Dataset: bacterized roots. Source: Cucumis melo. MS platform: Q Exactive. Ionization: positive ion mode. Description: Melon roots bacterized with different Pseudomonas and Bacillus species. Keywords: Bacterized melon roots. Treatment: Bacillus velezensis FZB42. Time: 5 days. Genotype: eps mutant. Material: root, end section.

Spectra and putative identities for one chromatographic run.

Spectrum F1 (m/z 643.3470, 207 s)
strong (>30%): 175.1117 [C12H15O+] 161.0960 [C11H13O+] 149.0961 [C10H13O+] 135.0803 [C9H11O+] 111.0804 [C7H11O+] 97.0648 [C6H9O+] 95.0491 [C6H7O+]
medium (5-30%): 189.1271 [C13H17O+] 187.1117 [C13H15O+] 159.1168 [C12H15+] 133.1011 [C10H13+] 123.0804 [C8H11O+] 119.0854 [C9H11+] 107.0854 [C8H11+]
Best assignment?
Composition C36H51O10+; not identified further.

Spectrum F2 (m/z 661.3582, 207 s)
strong (>30%): 643.3478 [C36H51O10+ (loss of H2O)] 187.1115 [C13H15O+] 161.0959 [C11H13O+] 159.1168 [C12H15+] 123.0802 [C8H11O+] 111.0804 [C7H11O+] 97.0648 [C6H9O+] 95.0491 [C6H7O+]
medium (5-30%): 175.1120 [C12H15O+] 171.1166 [C13H15+] 165.0909 [C10H13O2+] 137.0961 [C9H13O+] 135.0803 [C9H11O+] 109.1012 [C8H13+]
Identity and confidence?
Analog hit: 3-Epi-Isocucurbitacin D | CC(C)(O)C=CC(=O)C(C)(O)C1C(O)CC2(C)C3CC=C4C(CC(=O)C(O)C4(C)C)C3(C)C(=O)CC12C | [M+H-H2O]+ | delta +162.0528 | +C6H10O5. Ion formula C36H53O11+. The link is tentative.

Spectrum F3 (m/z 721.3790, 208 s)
strong (>30%): 643.3486 481.2947 [C30H41O5+] 463.2816 175.1116 [C12H15O+] 161.0962 [C11H13O+] 135.0802 [C9H11O+] 111.0805 [C7H11O+] 97.0648 [C6H9O+] 95.0492 [C6H7O+]
medium (5-30%): 577.3178 189.1274 [C13H17O+] 159.1165 [C12H15+] 149.0963 [C10H13O+] 137.0960 [C9H13O+]
What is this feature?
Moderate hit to Cucurbitacin B 2-O-beta-D-glucoside, CC(=O)OC(C)(C)C=CC(=O)C(C)(O)C1C(O)CC2(C)C3CC=C4C(CC(OC5OC(CO)C(O)C(O)C5O)C(=O)C4(C)C)C3(C)C(=O)CC12C; C38H56O13 as [M+H]+. The formula is firmer than the structure.

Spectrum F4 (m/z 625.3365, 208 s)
strong (>30%): 625.3364 [C36H49O9+ precursor] 135.0803 [C9H11O+] 97.0648 [C6H9O+] 95.0491 [C6H7O+]
medium (5-30%): 187.1116 [C13H15O+] 177.1271 [C12H17O+] 175.1118 [C12H15O+] 171.1169 [C13H15+] 161.0960 [C11H13O+] 159.1166 [C12H15+] 149.0960 [C10H13O+] 123.0803 [C8H11O+] 111.0803 [C7H11O+] 105.0697 [C8H9+]
Annotation?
Composition C36H49O9+; not identified further.

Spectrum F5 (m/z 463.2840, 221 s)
strong (>30%): 463.2833 [C30H39O4+ precursor] 231.1013 [C14H15O3+] 161.0958 [C11H13O+] 159.1168 [C12H15+] 133.1011 [C10H13+] 119.0854 [C9H11+] 105.0699 [C8H9+] 95.0490 [C6H7O+]
medium (5-30%): 197.1324 [C15H17+] 189.1272 [C13H17O+] 187.1112 [C13H15O+] 171.1167 [C13H15+] 161.1321 [C12H17+] 145.1009 [C11H13+]
What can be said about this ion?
Composition C30H39O4+; not identified further.
